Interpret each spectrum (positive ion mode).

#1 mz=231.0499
strong (>30%): 69.034 [C4H5O+] 81.034 [C5H5O+] 85.029 [C4H5O2+]
medium (5-30%): 53.039 [C4H5+] 71.050 [C4H7O+] 87.008 [C3H3O3+] 97.029 [C5H5O2+] 99.045 [C5H7O2+] 109.029 [C6H5O2+] 127.039 [C6H7O3+]
weak (<5%): 55.019 57.034 [C3H5O+] 86.097 231.050 [C9H11O7+ (precursor)]
Result: The ion is C9H11O7+. CE 27.5.
Structure candidates, most likely first: O=C(O)CC(=O)OCC1OC(O)C(O)C(O)C1O as [M+H-2H2O]+ 0.44; O=C1CC(=O)OC2C(O)C(O)OC(CO1)C2O as [M+H-H2O]+ 0.05; none of these 0.51

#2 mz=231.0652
strong (>30%): 216.042 [C12H8O4+•] 231.065 [C13H11O4+ (precursor)]
medium (5-30%): 174.031
weak (<5%): 173.024 187.039 201.018 217.045
Result: C13H11O4+; most likely C13H10O4 as [M+H]+. No structure assigned. CE 27.5.
Structure candidates for C13H10O4 [M+H]+, most likely first: 1-(4-methoxyfuro[2,3-f][1]benzofuran-8-yl)ethanone, COc1c2ccoc2c(C(C)=O)c2ccoc12 0.09; Coriandrin, COc1c2ccoc2cc2cc(C)oc(=O)c12 0.08; Visnagin, COc1c2ccoc2cc2oc(C)cc(=O)c12 0.05; none of these 0.78

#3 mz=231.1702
strong (>30%): 72.082 [C4H10N+]
medium (5-30%): 55.055 [C4H7+] 86.097 [C5H12N+]
weak (<5%): 132.102 231.170 [C11H23N2O3+ (precursor)]
Result: C11H23N2O3+; most likely C11H22N2O3 as [M+H]+. No structure assigned. Class: Carboxylic acids and derivatives. CE 27.5.
Structure candidates for C11H22N2O3 [M+H]+, most likely first: Valylleucine, CC(C)CC(NC(=O)C(N)C(C)C)C(=O)O 0.08; ValylIsoleucine, CCC(C)C(NC(=O)C(N)C(C)C)C(=O)O 0.05; none of these 0.87

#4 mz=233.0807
strong (>30%): 187.075 [C12H11O2+ loss of CH2O2] 215.070 [C13H11O3+ loss of H2O] 233.081 [C13H13O4+ (precursor)]
medium (5-30%): 128.062 [C10H8+•] 129.070 [C10H9+] 159.080 [C11H11O+ loss of C2H2O3] 172.052 [C11H8O2+•] 200.047 [C12H8O3+•]
weak (<5%): 91.055 116.062 131.086 [C10H11+] 144.057 147.080 [C10H11O+ loss of C3H2O3] 157.065
Result: C13H13O4+; most likely C13H12O4 as [M+H]+. No structure assigned. CE 27.5.
Structure candidates for C13H12O4 [M+H]+, most likely first: Dihydrocoriandrin, COc1c2c(cc3occc13)CC(C)OC2=O 0.26; none of these 0.74

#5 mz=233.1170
strong (>30%): 91.055 [C7H7+] 97.065 [C6H9O+] 137.060 [C8H9O2+ loss of C6H8O] 145.101 [C11H13+ loss of C3H4O3] 169.133 173.096 [C12H13O+ loss of C2H4O2] 187.112 [C13H15O+ loss of CH2O2] 215.107 [C14H15O2+ loss of H2O] 233.117 [C14H17O3+ (precursor)]
medium (5-30%): 79.055 [C6H7+] 88.113 105.070 [C8H9+] 159.117 [C12H15+ loss of C2H2O3] 163.112 [C11H15O+ loss of C3H2O2]
Result: The ion is C14H17O3+. CE 27.5.

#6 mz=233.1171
strong (>30%): 91.055 [C7H7+] 93.070 [C7H9+] 105.070 [C8H9+] 119.049 [C8H7O+] 119.086 [C9H11+] 137.060 [C8H9O2+ loss of C6H8O] 145.101 [C11H13+ loss of C3H4O3] 159.117 [C12H15+ loss of C2H2O3] 163.112 [C11H15O+ loss of C3H2O2] 173.096 [C12H13O+ loss of C2H4O2] 187.112 [C13H15O+ loss of CH2O2] 215.107 [C14H15O2+ loss of H2O] 233.117 [C14H17O3+ (precursor)]
medium (5-30%): 131.086 [C10H11+]
Result: Level 3: related to the [M+H-H2O]+ ion of parthenolide, C=C1C(=O)OC2C1CCC(C)=CCCC1(C)OC21, with +O -CH2 (+1.9793 Da). Ion formula C14H17O3+. The formula is firmer than the structure. CE 27.5.

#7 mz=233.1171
strong (>30%): 145.101 [C11H13+ loss of C3H4O3] 173.096 [C12H13O+ loss of C2H4O2] 187.112 [C13H15O+ loss of CH2O2] 215.106 [C14H15O2+ loss of H2O] 233.117 [C14H17O3+ (precursor)]
medium (5-30%): 91.055 [C7H7+] 93.070 [C7H9+] 105.070 [C8H9+] 117.070 [C9H9+] 119.049 [C8H7O+] 121.065 [C8H9O+] 137.060 159.117 [C12H15+ loss of C2H2O3] 163.112 [C11H15O+ loss of C3H2O2]
Result: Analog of Leucodin (CC1=C2C(=O)CC(C)=C2C2OC(=O)C(C)C2CC1); mass difference -14.0157, -CH2. So [M+H]+ of C14H16O3. The scaffold is a hypothesis. CE 27.5.

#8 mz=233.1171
strong (>30%): 105.070 [C8H9+] 137.060 [C8H9O2+ loss of C6H8O] 145.101 [C11H13+ loss of C3H4O3] 173.096 [C12H13O+ loss of C2H4O2] 187.112 [C13H15O+ loss of CH2O2] 215.107 [C14H15O2+ loss of H2O] 233.117 [C14H17O3+ (precursor)]
medium (5-30%): 91.055 [C7H7+] 97.065 [C6H9O+] 117.070 [C9H9+] 119.049 [C8H7O+] 159.117 [C12H15+ loss of C2H2O3] 163.112 [C11H15O+ loss of C3H2O2] 210.072
Result: The ion is C14H17O3+. CE 27.5.

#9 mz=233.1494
strong (>30%): 69.071 [C5H9+] 84.045 [C4H6NO+] 86.097 [C5H12N+] 104.107 [C5H14NO+] 130.050 [C5H8NO3+] 216.123 [C10H18NO4+ loss of NH3] 233.149 [C10H21N2O4+ (precursor)]
medium (5-30%): 74.061 [C3H8NO+] 84.081 [C5H10N+] 87.081 [C5H11O+] 88.076 [C4H10NO+] 152.071 [C8H10NO2+ loss of C2H11NO2] 170.118 [C9H16NO2+ loss of CH5NO2] 215.139 [C10H19N2O3+ loss of H2O]
Result: C10H21N2O4+; most likely C10H20N2O4 as [M+H]+. No structure assigned. Class: Carboxylic acids and derivatives. CE 27.5.

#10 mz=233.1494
strong (>30%): 82.029 [C4H4NO+] 88.113 [C5H14N+] 169.134 [C9H17N2O+ loss of CH2O2 + H2O] 216.123 [C10H18NO4+ loss of NH3]
medium (5-30%): 71.086 [C5H11+] 74.024 [C2H4NO2+] 100.040 [C4H6NO2+] 118.050 [C4H8NO3+] 146.045 [C5H8NO4+ loss of C5H13N] 198.112 [C10H16NO3+ loss of H2O + NH3] 215.139 [C10H19N2O3+ loss of H2O] 233.150 [C10H21N2O4+ (precursor)]
weak (<5%): 72.045 [C3H6NO+] 86.097 [C5H12N+]
Result: C10H21N2O4+; most likely C10H20N2O4 as [M+H]+. No structure assigned. Class: Carboxylic acids and derivatives. CE 27.5.
Structure candidates for C10H20N2O4 [M+H]+, most likely first: CCC(C)CNC(=O)C(O)CC(N)C(=O)O 0.35; none of these 0.65

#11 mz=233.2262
strong (>30%): 67.055 [C5H7+] 81.071 [C6H9+] 95.086 [C7H11+] 109.102 [C8H13+] 233.226 [C17H29+ (precursor)]
medium (5-30%): 55.055 [C4H7+] 69.071 [C5H9+] 79.055 [C6H7+] 93.070 [C7H9+] 107.086 [C8H11+] 121.101 [C9H13+] 123.117 [C9H15+] 135.117 [C10H15+ loss of C7H14] 137.133 [C10H17+ loss of C7H12]
Result: The ion is C17H29+. CE 27.5.
Structure candidates for C17H30O [M+H-H2O]+, most likely first: heptadeca-7,9,12-trien-6-ol, CCCCC=CCC=CC=CC(O)CCCCC 0.11; C=CCCCCCC(O)C=CC=CCCCCC (in silico) 0.04; none of these 0.85

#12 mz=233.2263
strong (>30%): 67.055 [C5H7+] 81.071 [C6H9+] 93.070 [C7H9+] 95.086 [C7H11+] 109.102 [C8H13+] 233.226 [C17H29+ (precursor)]
medium (5-30%): 55.055 [C4H7+] 69.071 [C5H9+] 79.055 [C6H7+] 107.086 [C8H11+] 121.101 [C9H13+] 123.117 [C9H15+] 135.117 [C10H15+ loss of C7H14] 149.133 [C11H17+ loss of C6H12]
Result: The ion is C17H29+. CE 27.5.
Structure candidates for C17H30O [M+H-H2O]+, most likely first: heptadeca-7,9,12-trien-6-ol, CCCCC=CCC=CC=CC(O)CCCCC 0.11; C=CCCCCCC(O)C=CC=CCCCCC (in silico) 0.04; none of these 0.85

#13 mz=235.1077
strong (>30%): 106.066 [C7H8N+] 171.092 [C11H11N2+ loss of CH2O2 + H2O] 217.097 [C12H13N2O2+ loss of H2O]
medium (5-30%): 84.045 [C4H6NO+] 118.065 [C8H8N+] 218.081 [C12H12NO3+ loss of NH3] 235.108 [C12H15N2O3+ (precursor)]
weak (<5%): 56.050 114.055 130.065 144.081 [C10H10N+ loss of C2H5NO3] 162.091 172.076 [C11H10NO+ loss of CH5NO2] 189.102
Result: The ion is C12H15N2O3+. CE 27.5.

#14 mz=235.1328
strong (>30%): 79.055 [C6H7+] 81.071 [C6H9+] 91.055 [C7H7+] 93.070 [C7H9+] 105.070 [C8H9+] 107.086 [C8H11+] 109.065 [C7H9O+] 119.086 [C9H11+] 121.065 [C8H9O+] 175.112 [C12H15O+ loss of C2H4O2] 189.127 [C13H17O+ loss of CH2O2] 199.112 [C14H15O+ loss of 2 H2O] 217.122 [C14H17O2+ loss of H2O] 235.133 [C14H19O3+ (precursor)]
Result: The ion is C14H19O3+. CE 27.5.

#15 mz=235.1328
strong (>30%): 81.071 [C6H9+] 93.070 [C7H9+] 121.065 [C8H9O+] 217.122 [C14H17O2+ loss of H2O]
medium (5-30%): 79.055 [C6H7+] 91.055 [C7H7+] 105.070 [C8H9+] 109.065 [C7H9O+] 119.086 [C9H11+] 147.117 [C11H15+ loss of C3H4O3] 175.112 [C12H15O+ loss of C2H4O2] 189.127 [C13H17O+ loss of CH2O2] 199.112 [C14H15O+ loss of 2 H2O] 235.133 [C14H19O3+ (precursor)]
Result: The ion is C14H19O3+. CE 27.5.

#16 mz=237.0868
strong (>30%): 146.060 [C9H8NO+ loss of C2H5NO3]
medium (5-30%): 74.024 [C2H4NO2+]
weak (<5%): 56.966 84.081 118.065 128.050 [C9H6N+] 163.039 237.088 [C11H13N2O4+ (precursor)]
Result: The ion is C11H13N2O4+. CE 27.5.
Structure candidates for C11H12N2O4 [M+H]+, most likely first: 3-(3-hydroxy-2-oxo-2,3-dihydro-1H-indol-3-yl)-alanine, NC(CC1(O)C(=O)Nc2ccccc21)C(=O)O 0.34; O=C(O)C(Cc1c[nH]c2ccc(O)cc12)NO 0.06; Formylkynurenine, NC(CC(=O)c1ccccc1NC=O)C(=O)O 0.04; none of these 0.56

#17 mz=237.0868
strong (>30%): 146.060 [C9H8NO+ loss of C2H5NO3]
medium (5-30%): 118.065 [C8H8N+] 120.081 [C8H10N+] 128.050 [C9H6N+] 130.065 [C9H8N+] 148.039 [C8H6NO2+ loss of C3H7NO2] 157.076 [C10H9N2+ loss of CH4O4] 163.039 [C9H7O3+ loss of C2H6N2O] 166.086 [C9H12NO2+ loss of C2HNO2] 174.055 [C10H8NO2+ loss of CH5NO2] 191.081 [C10H11N2O2+ loss of CH2O2] 203.082 237.088 [C11H13N2O4+ (precursor)]
weak (<5%): 220.061 [C11H10NO4+ loss of NH3]
Result: C11H13N2O4+; most likely C11H12N2O4 as [M+H]+. No structure assigned. CE 27.5.
Structure candidates for C11H12N2O4 [M+H]+, most likely first: O=C(O)C1CC2(OO)c3ccccc3NC2N1 0.21; NC(CC12OOC1Nc1ccccc12)C(=O)O 0.11; Formylkynurenine, NC(CC(=O)c1ccccc1NC=O)C(=O)O 0.08; O=C(O)C1CC2c3ccccc3N(O)C2(O)N1 0.07; 2-amino-3-[(3S)-3-hydroperoxyindol-3-yl]propanoic acid, NC(CC1(OO)C=Nc2ccccc21)C(=O)O 0.06; none of these 0.47

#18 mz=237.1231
strong (>30%): 120.081 [C8H10N+] 146.060 [C9H8NO+ loss of C3H9NO2] 166.086 [C9H12NO2+ loss of C3H5NO]
medium (5-30%): 118.065 [C8H8N+] 128.049 [C9H6N+] 130.065 [C9H8N+] 148.039 [C8H6NO2+ loss of C4H11NO] 157.076 [C10H9N2+ loss of C2H8O3] 161.012 163.039 [C9H7O3+ loss of C3H10N2] 173.071 [C10H9N2O+ loss of C2H8O2] 174.055 [C10H8NO2+ loss of C2H9NO] 191.082 [C10H11N2O2+ loss of C2H6O] 203.081 [C11H11N2O2+ loss of CH6O]
Result: C12H17N2O3+; most likely C12H16N2O3 as [M+H]+. No structure assigned. CE 27.5.
Structure candidates for C12H16N2O3 [M+H]+, most likely first: Ala-phe, CC(N)C(=O)NC(Cc1ccccc1)C(=O)O 0.06; beta-Ala-Phe, NCCC(=O)NC(Cc1ccccc1)C(=O)O 0.06; none of these 0.88

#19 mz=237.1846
strong (>30%): 71.050 [C4H7O+] 79.055 [C6H7+] 81.070 [C6H9+] 93.070 [C7H9+] 95.086 [C7H11+] 99.081 [C6H11O+] 105.070 [C8H9+] 107.086 [C8H11+] 109.101 [C8H13+] 127.112 [C8H15O+] 133.101 [C10H13+] 151.112 [C10H15O+ loss of C5H10O]
medium (5-30%): 67.055 [C5H7+] 237.185 [C15H25O2+ (precursor)]
Result: The ion is C15H25O2+. CE 27.5.

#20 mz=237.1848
strong (>30%): 67.055 [C5H7+] 69.071 [C5H9+] 71.050 [C4H7O+] 79.055 [C6H7+] 81.071 [C6H9+] 93.070 [C7H9+] 95.086 [C7H11+] 105.070 [C8H9+] 107.086 [C8H11+] 109.101 [C8H13+] 127.112 [C8H15O+] 133.101 [C10H13+] 151.112 [C10H15O+ loss of C5H10O] 193.050
Result: The ion is C15H25O2+. CE 27.5.

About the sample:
Study organism: Hemerocallis fulva
Acquired on: Q Exactive
Title: Reference metabolome of Hemerocallis fulva, several tissues, redundant spectra removed
